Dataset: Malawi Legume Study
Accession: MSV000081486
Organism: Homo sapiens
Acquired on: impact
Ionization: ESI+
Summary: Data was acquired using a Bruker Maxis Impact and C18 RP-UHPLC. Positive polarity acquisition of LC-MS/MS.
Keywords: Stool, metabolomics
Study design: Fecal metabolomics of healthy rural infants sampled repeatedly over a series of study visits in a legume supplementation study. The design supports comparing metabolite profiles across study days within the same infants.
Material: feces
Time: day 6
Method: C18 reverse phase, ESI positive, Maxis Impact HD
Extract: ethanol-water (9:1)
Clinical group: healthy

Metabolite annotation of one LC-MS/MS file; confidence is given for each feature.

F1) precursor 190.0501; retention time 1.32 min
0-15%: [188.010,185.181,184.974,181.020,173.011,168.986,165.844,163.056,162.031,161.018,144.042,132.101,122.050,116.061,114.971,84.962]
15-100%: [190.051 [C10H8NO3+ precursor],162.054 [C9H8NO2+ loss of CO]]
-> Ion C10H8NO3+, likely [M+H]+ of C10H7NO3; structure open.

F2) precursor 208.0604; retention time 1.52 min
0-15%: [163.054,163.003,150.068,144.044 [C9H6NO+ loss of CH2O2 + H2O],140.029,138.058,134.061 [C8H8NO+ loss of C2H2O3],133.071,126.083,86.093]
15-100%: [208.060 [C10H10NO4+ precursor],190.050 [C10H8NO3+ loss of H2O],162.055 [C9H8NO2+ loss of CH2O2]]
-> Ion C10H10NO4+, likely [M+H]+ of C10H9NO4; structure open.
Chance of each structure for C10H9NO4 [M+H]+: 2-(6-hydroxy-2-oxo-1,3-dihydroindol-3-yl)acetic acid, O=C(O)CC1C(=O)Nc2cc(O)ccc21 (0.08); 2-(7-hydroxy-2-oxo-1,3-dihydroindol-3-yl)acetic acid, O=C(O)CC1C(=O)Nc2c(O)cccc21 (0.07); 2-(5-hydroxy-2-oxo-1,3-dihydroindol-3-yl)acetic acid, O=C(O)CC1C(=O)Nc2ccc(O)cc21 (in silico) (0.05); something else (0.80)

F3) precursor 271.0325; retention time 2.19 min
0-15%: [157.015,116.027 [C3H6N3S+ loss of C6H5NO2S],108.045 [C6H6NO+ loss of C3H5N3OS2],92.049 [C6H6N+ (piece *c1ccc(N)cc1)]]
15-100%: [271.032 [C9H11N4O2S2+ precursor],156.012 [C6H6NO2S+ (piece *S(=O)(=O)c1ccc(N)cc1)]]
-> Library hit: sulfamethizole; C9H10N4O2S2; [M+H]+; Cc1nnc(NS(=O)(=O)c2ccc(N)cc2)s1.

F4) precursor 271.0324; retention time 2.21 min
0-15%: [157.016,92.050 [C6H6N+ (piece *c1ccc(N)cc1)]]
15-100%: [271.032 [C9H11N4O2S2+ precursor],156.012 [C6H6NO2S+ (piece *S(=O)(=O)c1ccc(N)cc1)],108.045 [C6H6NO+ loss of C3H5N3OS2]]
-> Level 2: sulfamethizole | C9H10N4O2S2 | [M+H]+ | c1(NS(=O)(=O)c2ccc(N)cc2)nnc(C)s1

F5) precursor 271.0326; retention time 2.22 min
0-15%: [157.014,116.029 [C3H6N3S+ loss of C6H5NO2S],108.045 [C6H6NO+ loss of C3H5N3OS2],92.049 [C6H6N+ (piece *c1ccc(N)cc1)]]
15-100%: [271.033 [C9H11N4O2S2+ precursor],156.012 [C6H6NO2S+ (piece *S(=O)(=O)c1ccc(N)cc1)]]
-> C9H10N4O2S2, seen as [M+H]+. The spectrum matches sulfamethizole, Cc1nnc(NS(=O)(=O)c2ccc(N)cc2)s1 (MSI level 2).

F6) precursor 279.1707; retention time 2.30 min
0-15%: [242.849,239.066,237.027,214.978,189.045,188.076,178.063,159.036,150.058,148.895,146.082 [C6H12NO3+ loss of C9H11N],146.064,122.083,121.086,98.975,86.100]
15-100%: [279.169 [C15H23N2O3+ precursor],120.082 [C8H10N+ loss of C7H13NO3]]
-> Ion C15H23N2O3+, likely [M+H]+ of C15H22N2O3; structure open.

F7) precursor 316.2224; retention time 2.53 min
0-15%: [295.913,294.910,285.819,285.025,209.939,203.139 [C9H19N2O3+ loss of C6H11NO],186.133,174.972,172.029,166.098 [C8H12N3O+ loss of C7H18O3],158.128 [C7H16N3O+ loss of C8H14O3],132.102 [C6H14NO2+ loss of C9H16N2O2],89.069]
15-100%: [245.185 [C12H25N2O3+ loss of C3H5NO],185.129 [C9H17N2O2+ loss of C6H13NO2],157.132 [C8H17N2O+ loss of C7H13NO3],149.060 [C9H9O2+ loss of C6H21N3O2],86.097 [C5H12N+]]
-> Ion C15H30N3O4+, likely [M+H]+ of C15H29N3O4; structure open.
Chance of each structure for C15H29N3O4 [M+H]+: Ala-Leu-Leu, CC(C)CC(NC(=O)C(CC(C)C)NC(=O)C(C)N)C(=O)O (0.07); Ala-Ile-Leu, CCC(C)C(NC(=O)C(C)N)C(=O)NC(CC(C)C)C(=O)O (0.04); Ala-Ile-Ile, CCC(C)C(NC(=O)C(NC(=O)C(C)N)C(C)CC)C(=O)O (0.04); Ala-Leu-Ile, CCC(C)C(NC(=O)C(CC(C)C)NC(=O)C(C)N)C(=O)O (0.04); something else (0.81)

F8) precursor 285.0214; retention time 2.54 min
0-15%: [108.044 [C6H6NO+ loss of C4H4ClN3OS],92.049 [C6H6N+ loss of C4H4ClN3O2S],86.100]
15-100%: [285.020 [C10H10ClN4O2S+ precursor],156.013 [C6H6NO2S+ loss of C4H4ClN3]]
-> C10H9ClN4O2S, [M+H]+: Sulfachloropyridazine or an isomer (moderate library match). Nc1ccc(S(=O)(=O)Nc2ccc(Cl)nn2)cc1 Alternative with the same formula: Sulfaclozine (Nc1ccc(S(=O)(=O)Nc2cncc(Cl)n2)cc1).

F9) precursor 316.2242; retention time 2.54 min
0-15%: [314.216,311.984,252.044,244.076,243.133 [C11H19N2O4+ loss of C4H11N],224.939,211.137,191.066,188.080,149.036,132.102 [C6H14NO2+ loss of C9H16N2O2],120.079]
15-100%: [316.227,245.188,185.128 [C9H17N2O2+ loss of C6H13NO2],157.135,149.060 [C9H9O2+ loss of C6H21N3O2],86.096 [C5H12N+]]
-> Ion C15H30N3O4+, likely [M+H]+ of C15H29N3O4; structure open.
Chance of each structure for C15H29N3O4 [M+H]+: Ala-Leu-Leu, CC(C)CC(NC(=O)C(CC(C)C)NC(=O)C(C)N)C(=O)O (0.07); Ala-Ile-Leu, CCC(C)C(NC(=O)C(C)N)C(=O)NC(CC(C)C)C(=O)O (0.04); Ala-Ile-Ile, CCC(C)C(NC(=O)C(NC(=O)C(C)N)C(C)CC)C(=O)O (0.04); Ala-Leu-Ile, CCC(C)C(NC(=O)C(CC(C)C)NC(=O)C(C)N)C(=O)O (0.04); something else (0.81)

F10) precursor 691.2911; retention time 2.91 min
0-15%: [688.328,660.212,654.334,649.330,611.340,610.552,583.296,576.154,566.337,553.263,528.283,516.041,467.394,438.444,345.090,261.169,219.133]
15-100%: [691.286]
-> Unassigned.

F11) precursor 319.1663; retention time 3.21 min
0-15%: [306.792,302.099,299.138,291.165,283.151,274.162,259.145 [C15H19N2O2+ loss of C2H4O2],218.170,199.086 [C12H11N2O+ loss of C5H12O3],167.089,149.081]
15-100%: [319.166 [C17H23N2O4+ precursor],301.152,273.160 [C16H21N2O2+ loss of CH2O2],194.082 [C10H12NO3+ loss of C7H11NO],166.086 [C9H12NO2+ loss of C8H11NO2],148.076 [C9H10NO+ loss of C8H13NO3],134.058]
-> Ion C17H23N2O4+, likely [M+H]+ of C17H22N2O4; structure open.

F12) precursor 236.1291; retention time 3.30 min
0-15%: [230.040,224.002,218.118 [C13H16NO2+ loss of H2O],211.013,191.060,185.052,167.090,163.988,154.076,149.055,137.063,131.039,124.022,121.089,103.047]
15-100%: [236.129 [C13H18NO3+ precursor],166.087 [C9H12NO2+ loss of C4H6O],120.081 [C8H10N+ loss of C5H8O3]]
-> Ion C13H18NO3+, likely [M+H]+ of C13H17NO3; structure open.
Chance of each structure for C13H17NO3 [M+H]+: Phe-C4:0, CCCC(=O)NC(Cc1ccccc1)C(=O)O (0.44); 2-(2-methylpropanoylamino)-3-phenylpropanoic acid, CC(C)C(=O)NC(Cc1ccccc1)C(=O)O (0.05); something else (0.51)

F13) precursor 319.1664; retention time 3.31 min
0-15%: [302.165,274.164,230.143,167.091,166.061,149.087,135.060,134.061 [C8H8NO+ loss of C9H15NO3],132.081 [C9H10N+ loss of C8H13NO4],124.074]
15-100%: [319.164,301.155 [C17H21N2O3+ loss of H2O],291.172 [C16H23N2O3+ loss of CO],273.165,194.081 [C10H12NO3+ loss of C7H11NO],176.073,166.087 [C9H12NO2+ loss of C8H11NO2],148.075 [C9H10NO+ loss of C8H13NO3]]
-> Ion C17H23N2O4+, likely [M+H]+ of C17H22N2O4; structure open.

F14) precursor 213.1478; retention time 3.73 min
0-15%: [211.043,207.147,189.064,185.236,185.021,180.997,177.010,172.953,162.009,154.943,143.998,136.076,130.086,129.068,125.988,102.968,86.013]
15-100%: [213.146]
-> No confident match or formula.

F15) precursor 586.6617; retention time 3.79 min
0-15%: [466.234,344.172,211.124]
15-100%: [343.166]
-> Unassigned.

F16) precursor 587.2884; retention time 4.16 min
15-100%: [587.286 [C33H39N4O6+ precursor],465.227,464.216 [C26H30N3O5+ loss of C7H9NO],462.203 [C26H28N3O5+ loss of C7H11NO],346.192 [C22H24N3O+],343.165 [C19H23N2O4+],221.135,177.113,166.092,155.099,146.094,144.079,133.087,124.082,102.069,89.060,87.044 [C4H7O2+],80.055]
-> Ion C33H39N4O6+, likely [M+H]+ of C33H38N4O6; structure open.
Chance of each structure for C33H38N4O6 [M+H]+: C=CC1=C(C)C(Cc2[nH]c(C=c3[nH]c(=CC4=NC(=O)C(C)C4=CC)c(C)c3CCC(=O)O)c(CCC(=O)O)c2C)NC1=O (0.46); something else (0.54)

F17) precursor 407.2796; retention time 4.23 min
0-15%: [387.254,372.262,369.239,308.248,271.167,213.162 [C16H21+ loss of C8H18O5],199.149 [C15H19+],191.107 [C12H15O2+],171.117 [C13H15+]]
15-100%: [407.280 [C24H39O5+ precursor],390.272,389.269 [C24H37O4+ loss of H2O],371.259 [C24H35O3+ loss of 2 H2O],354.252,353.248 [C24H33O2+ loss of 3 H2O],335.236 [C24H31O+ loss of H8O4],307.242 [C23H31+ loss of CH8O5],243.138]
-> [M+H]+ of C24H38O5. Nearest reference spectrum 3-alpha-7-beta-12-keto, C(=O)(O)CCC(C)C1CCC2C3C(O)CC4CC(O)CCC4(C)C3CC(=O)C12C; the fit is partial, so an isomer is as likely. Could also be 7-Ketodeoxycholic acid (CC(CCC(=O)O)C1CCC2C3C(=O)CC4CC(O)CCC4(C)C3CC(O)C12C).

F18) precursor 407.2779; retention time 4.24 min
0-15%: [390.269,372.259,325.250,271.167,245.153 [C16H21O2+ loss of C8H18O3],213.165 [C16H21+ loss of C8H18O5],199.148 [C15H19+],197.134 [C15H17+],191.106 [C12H15O2+],145.100]
15-100%: [407.277 [C24H39O5+ precursor],389.268 [C24H37O4+ loss of H2O],371.256 [C24H35O3+ loss of 2 H2O],354.249,353.246 [C24H33O2+ loss of 3 H2O],335.238 [C24H31O+ loss of H8O4],307.241 [C23H31+ loss of CH8O5],243.138]
-> Composition C24H39O5+; not identified further.

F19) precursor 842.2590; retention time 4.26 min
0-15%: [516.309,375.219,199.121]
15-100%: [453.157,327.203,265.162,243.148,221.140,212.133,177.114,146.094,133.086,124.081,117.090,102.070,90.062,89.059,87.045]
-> No annotation.

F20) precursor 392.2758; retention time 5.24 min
0-15%: [390.274,353.412,338.740,333.169,331.183,319.120,246.196,237.059,183.068,147.078 [C8H12NaO+],133.102 [C10H13+],119.080,107.063,85.064 [C5H9O+],81.067]
15-100%: [392.275 [C21H39NNaO4+ precursor],333.205 [C18H30NaO4+ loss of C3H9N],85.028 [C4H5O2+]]
-> Composition C21H39NNaO4+; not identified further. This ion alone may not settle the call.

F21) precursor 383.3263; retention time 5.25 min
0-15%: [381.225,355.331 [C21H43N2O2+ loss of CO],287.227,241.191 [C13H25N2O2+ loss of C9H18O],213.158 [C11H21N2O2+ loss of C11H22O],203.177 [C10H23N2O2+ loss of C12H20O],201.163 [C15H21+ loss of C7H22N2O3],189.162,159.115,149.131,147.116 [C11H15+],145.098 [C6H13N2O2+],135.117 [C10H15+],127.111 [C8H15O+],121.101 [C9H13+]]
15-100%: [383.328 [C22H43N2O3+ precursor],365.316 [C22H41N2O2+ loss of H2O],215.178]
-> Precursor ion composition C22H43N2O3+; no structure assigned.

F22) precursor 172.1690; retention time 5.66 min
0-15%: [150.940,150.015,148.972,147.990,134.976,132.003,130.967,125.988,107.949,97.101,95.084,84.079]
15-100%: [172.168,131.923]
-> Not annotated.

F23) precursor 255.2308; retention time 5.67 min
0-15%: [125.095 [C8H13O+ loss of C8H18O]]
15-100%: [238.217,237.221 [C16H29O+ loss of H2O],219.210 [C16H27+ loss of 2 H2O],181.162,149.135,139.108,135.116 [C10H15+ loss of C6H16O2],123.118 [C9H15+ loss of C7H16O2],121.101 [C9H13+ loss of C7H18O2],115.075 [C6H11O2+ loss of C10H20],111.119,109.101 [C8H13+ loss of C8H18O2],97.064 [C6H9O+ loss of C10H22O],95.085 [C7H11+ loss of C9H20O2],85.102 [C6H13+ loss of C10H18O2],84.088,83.088]
-> Composition C16H31O2+; not identified further.

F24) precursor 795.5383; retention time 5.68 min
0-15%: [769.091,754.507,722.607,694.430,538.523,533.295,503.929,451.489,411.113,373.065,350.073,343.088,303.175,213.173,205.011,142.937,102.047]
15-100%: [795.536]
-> Unassigned.

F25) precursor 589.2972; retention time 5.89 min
0-15%: [465.219 [C30H29N2O3+ loss of C3H12N2O3],464.213,463.200,406.212 [C24H28N3O3+ loss of C9H13NO3],349.212 [C19H29N2O4+],343.163,302.158,300.145 [C14H22NO6+],299.096,297.122 [C17H17N2O3+],271.143 [C16H19N2O2+],124.074,121.088]
15-100%: [589.303 [C33H41N4O6+ precursor],303.168,301.152 [C12H21N4O5+],299.137,180.102 [C10H14NO2+]]
-> Ion C33H41N4O6+, likely [M+H]+ of C33H40N4O6; structure open.

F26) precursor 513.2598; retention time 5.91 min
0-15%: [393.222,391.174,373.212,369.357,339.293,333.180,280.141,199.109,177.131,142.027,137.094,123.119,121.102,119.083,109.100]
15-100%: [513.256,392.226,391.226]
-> Not annotated.

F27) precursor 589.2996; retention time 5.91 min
0-15%: [466.230,465.207 [C31H29O4+ loss of C2H12N4O2],344.170,343.166 [C19H23N2O4+],313.273,302.156,299.090,297.122,248.881,225.103 [C14H13N2O+],223.089,180.013]
15-100%: [464.216 [C26H30N3O5+ loss of C7H11NO],303.168 [C12H23N4O5+],301.152,300.138,299.137,180.102 [C10H14NO2+]]
-> Ion C33H41N4O6+, likely [M+H]+ of C33H40N4O6; structure open. Class: Tetrapyrroles and derivatives.
Chance of each structure for C33H40N4O6 [M+H]+: C=CC1=C(C)C(Cc2[nH]c(Cc3[nH]c(CC4NC(=O)C(C)=C4C=C)c(C)c3CCC(=O)O)c(CCC(=O)O)c2C)NC1=O (0.30); something else (0.70)

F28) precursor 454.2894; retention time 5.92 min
0-15%: [437.280,393.237,282.278 [C18H36NO+ loss of C3H9O6P],216.060]
15-100%: [454.290 [C21H45NO7P+ precursor],436.279,314.276,313.272 [C19H37O3+ loss of C2H8NO4P]]
-> [M+H]+ of LPE 16:0, C21H44NO7P; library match, given at the level the spectrum supports.

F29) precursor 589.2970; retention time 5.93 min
0-15%: [466.234 [C26H32N3O5+ loss of C7H9NO],465.209 [C31H29O4+ loss of C2H12N4O2],304.174,297.124 [C17H17N2O3+],225.099 [C9H13N4O3+],212.131,181.104,124.074]
15-100%: [589.300 [C33H41N4O6+ precursor],464.215 [C26H30N3O5+ loss of C7H11NO],343.164,303.168,302.164 [C20H20N3+],301.153,300.138 [C21H18NO+],299.139 [C17H19N2O3+],271.143 [C16H19N2O2+],180.102 [C10H14NO2+]]
-> Ion C33H41N4O6+, likely [M+H]+ of C33H40N4O6; structure open.
Chance of each structure for C33H40N4O6 [M+H]+: C=CC1=C(C)C(Cc2[nH]c(Cc3[nH]c(CC4NC(=O)C(C)=C4C=C)c(C)c3CCC(=O)O)c(CCC(=O)O)c2C)NC1=O (0.30); something else (0.70)
